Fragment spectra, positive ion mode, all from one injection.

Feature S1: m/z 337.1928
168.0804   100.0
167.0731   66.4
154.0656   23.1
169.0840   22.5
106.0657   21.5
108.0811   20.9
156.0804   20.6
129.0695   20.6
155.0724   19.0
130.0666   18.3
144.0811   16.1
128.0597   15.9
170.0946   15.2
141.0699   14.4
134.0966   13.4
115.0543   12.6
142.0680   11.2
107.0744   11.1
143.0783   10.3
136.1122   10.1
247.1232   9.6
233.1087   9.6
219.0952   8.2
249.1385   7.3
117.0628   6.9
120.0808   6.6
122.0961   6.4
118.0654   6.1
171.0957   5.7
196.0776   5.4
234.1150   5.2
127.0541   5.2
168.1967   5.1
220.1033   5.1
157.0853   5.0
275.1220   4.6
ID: Ion formula C21H25N2O2+; adduct and structure open. Confidence 0.98.
Assigned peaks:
249.1385 C17H17N2+ (loss of C4H8O2)
247.1232 C17H15N2+ (loss of C4H10O2)
233.1087 C16H13N2+ (loss of C5H12O2)
168.0804 C12H10N+ (loss of C9H15NO2)
156.0804 C11H10N+ (loss of C10H15NO2)
154.0656 C11H8N+ (loss of C10H17NO2)
144.0811 C10H10N+ (loss of C11H15NO2)
141.0699 C11H9+ (loss of C10H16N2O2)
136.1122 C9H14N+
134.0966 C9H12N+
129.0695 C10H9+
127.0541 C10H7+
122.0961 C8H12N+
120.0808 C8H10N+
118.0654 C8H8N+
115.0543 C9H7+
108.0811 C7H10N+
106.0657 C7H8N+

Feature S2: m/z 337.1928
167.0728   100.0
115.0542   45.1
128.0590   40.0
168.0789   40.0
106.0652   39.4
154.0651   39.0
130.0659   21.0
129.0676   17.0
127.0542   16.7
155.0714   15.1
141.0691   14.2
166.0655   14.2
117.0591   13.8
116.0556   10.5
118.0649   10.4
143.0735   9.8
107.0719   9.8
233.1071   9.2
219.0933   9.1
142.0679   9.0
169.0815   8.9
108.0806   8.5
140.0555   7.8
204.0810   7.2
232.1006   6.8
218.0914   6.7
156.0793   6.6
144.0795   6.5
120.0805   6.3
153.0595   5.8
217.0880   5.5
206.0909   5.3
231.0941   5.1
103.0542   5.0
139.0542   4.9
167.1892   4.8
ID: Ion formula C21H25N2O2+; adduct and structure open. Confidence 0.98.
Assigned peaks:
233.1071 C16H13N2+ (loss of C5H12O2)
219.0933 C15H11N2+ (loss of C6H14O2)
204.0810 C15H10N+ (loss of C6H15NO2)
166.0655 C12H8N+ (loss of C9H17NO2)
156.0793 C11H10N+ (loss of C10H15NO2)
154.0651 C11H8N+ (loss of C10H17NO2)
144.0795 C10H10N+ (loss of C11H15NO2)
141.0691 C11H9+ (loss of C10H16N2O2)
139.0542 C11H7+ (loss of C10H18N2O2)
130.0659 C9H8N+
127.0542 C10H7+
120.0805 C8H10N+
118.0649 C8H8N+
115.0542 C9H7+
108.0806 C7H10N+
106.0652 C7H8N+
103.0542 C8H7+

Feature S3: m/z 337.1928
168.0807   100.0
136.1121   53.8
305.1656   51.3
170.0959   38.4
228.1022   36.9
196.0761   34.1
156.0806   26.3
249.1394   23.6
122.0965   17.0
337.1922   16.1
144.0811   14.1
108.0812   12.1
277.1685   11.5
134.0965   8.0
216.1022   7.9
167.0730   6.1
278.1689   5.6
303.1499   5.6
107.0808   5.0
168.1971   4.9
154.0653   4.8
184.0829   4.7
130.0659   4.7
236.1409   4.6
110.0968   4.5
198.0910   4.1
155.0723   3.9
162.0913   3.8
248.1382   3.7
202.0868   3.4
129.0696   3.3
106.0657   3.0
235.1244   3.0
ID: Neutral formula C21H24N2O2 ([M+H]+); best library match Tabersonine, SMILES CCC12C=CCN3CCC4(C(=Nc5ccccc54)C(C(=O)OC)C1)C32.
Assigned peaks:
337.1922 C21H25N2O2+ precursor
305.1656 C20H21N2O+ (loss of CH4O)
303.1499 C20H19N2O+ (loss of CH6O)
277.1685 C19H21N2+ (*C1CC2(CC)C=CCN3CCC4(C1=Nc1ccccc14)C32)
249.1394 C17H17N2+ (loss of C4H8O2)
235.1244 C16H15N2+ (loss of C5H10O2)
228.1022 C14H14NO2+ (loss of C7H11N)
216.1022 C13H14NO2+ (loss of C8H11N)
202.0868 C12H12NO2+ (loss of C9H13N)
198.0910 C13H12NO+ (loss of C8H13NO)
196.0761 C13H10NO+ (loss of C8H15NO)
170.0959 C12H12N+ (loss of C9H13NO2)
168.0807 C12H10N+ (loss of C9H15NO2)
162.0913 C10H12NO+ (loss of C11H13NO)
156.0806 C11H10N+ (loss of C10H15NO2)
154.0653 C11H8N+ (loss of C10H17NO2)
144.0811 C10H10N+ (loss of C11H15NO2)
136.1121 C9H14N+
134.0965 C9H12N+
130.0659 C9H8N+
129.0696 C10H9+
122.0965 C8H12N+
110.0968 C7H12N+
108.0812 C7H10N+
107.0808 C3H11N2O2+
106.0657 C7H8N+

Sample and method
Study design: A reference library of tandem mass spectra of 172 purified monoterpene indole alkaloids was recorded on an LC-ESI-QTOF instrument. Each run is one pure compound, and the library is used for dereplication and molecular networking. There is no experimental group comparison.
Preparation in this study: Each purified alkaloid diluted to 1 mg/mL in methanol; Agilent 1260 HPLC with 6530 ESI-Q-TOF, positive mode, Sunfire C18 column, water/methanol gradient with 0.1% formic acid, MS/MS at 30, 50 and 70 eV.
Extract: methanol
Material: pure compound standard: Tabersonine
Run type: standard
Method: LC-ESI-QTOF positive mode, C18, MS/MS 30/50/70 eV
Data set: MetaboLights MTBLS142 - GNPS Collected tandem mass spectrometry data on monoterpene indole alkaloids from natural product chemistry research
Repository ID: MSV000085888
